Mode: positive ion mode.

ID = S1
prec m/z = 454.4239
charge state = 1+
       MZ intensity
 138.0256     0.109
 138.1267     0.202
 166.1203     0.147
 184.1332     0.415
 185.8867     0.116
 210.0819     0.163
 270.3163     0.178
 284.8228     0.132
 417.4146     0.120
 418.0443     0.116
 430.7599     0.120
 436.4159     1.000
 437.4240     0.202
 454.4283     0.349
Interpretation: Ion formula C28H56NO3+; adduct and structure open. tR 695 s.
Annotated peaks: 454.4283: C28H56NO3+ (precursor) | 436.4159: C28H54NO2+ (H2O lost) | 270.3163: C18H40N+ (C10H16O3 lost) | 184.1332: C10H18NO2+ | 138.1267: C9H16N+

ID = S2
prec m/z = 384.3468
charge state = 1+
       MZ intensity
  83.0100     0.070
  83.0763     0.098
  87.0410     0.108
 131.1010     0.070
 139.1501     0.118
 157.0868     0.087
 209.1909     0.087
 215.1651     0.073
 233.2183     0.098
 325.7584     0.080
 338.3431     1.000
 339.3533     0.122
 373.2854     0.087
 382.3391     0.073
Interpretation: Ion formula C23H46NO3+; adduct and structure open. tR 631 s.
Annotated peaks: 338.3431: C22H44NO+ (CH2O2 lost) | 215.1651: C12H23O3+ (C11H23N lost) | 209.1909: C14H25O+ (C9H21NO2 lost) | 157.0868: C8H13O3+

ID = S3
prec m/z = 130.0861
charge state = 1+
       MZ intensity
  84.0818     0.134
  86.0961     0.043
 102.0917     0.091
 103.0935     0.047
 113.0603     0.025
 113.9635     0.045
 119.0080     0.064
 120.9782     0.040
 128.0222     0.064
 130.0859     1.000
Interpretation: Likely formula C6H11NO2 ([M+H]+, ion C6H12NO2+). tR 483 s.
Annotated peaks: 130.0859: C6H12NO2+ (precursor) | 113.0603: C6H9O2+ (NH3 lost) | 102.0917: C5H12NO+ (CO lost) | 86.0961: C5H12N+ (CO2 lost) | 84.0818: C5H10N+ (CH2O2 lost)

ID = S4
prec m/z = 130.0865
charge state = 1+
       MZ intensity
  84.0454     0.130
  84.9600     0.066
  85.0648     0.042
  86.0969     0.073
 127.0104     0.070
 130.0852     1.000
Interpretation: Likely formula C6H11NO2 ([M+H]+, ion C6H12NO2+). tR 88 s.
Candidates for C6H11NO2 [M+H]+, with the chance of each: cyclopropyl(ethyl)carbamic acid, CCN(C(=O)O)C1CC1: 0.12 | something else: 0.88
Annotated peaks: 130.0852: C6H12NO2+ (precursor) | 86.0969: C5H12N+ (CO2 lost) | 85.0648: C5H9O+ (CH3NO lost) | 84.0454: C4H6NO+ (C2H6O lost)

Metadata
Acquired on: maXis
Study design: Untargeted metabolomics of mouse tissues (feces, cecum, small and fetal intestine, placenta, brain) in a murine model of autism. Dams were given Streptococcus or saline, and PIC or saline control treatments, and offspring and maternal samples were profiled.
Run type: blank
Study: CalTech murine model autism study
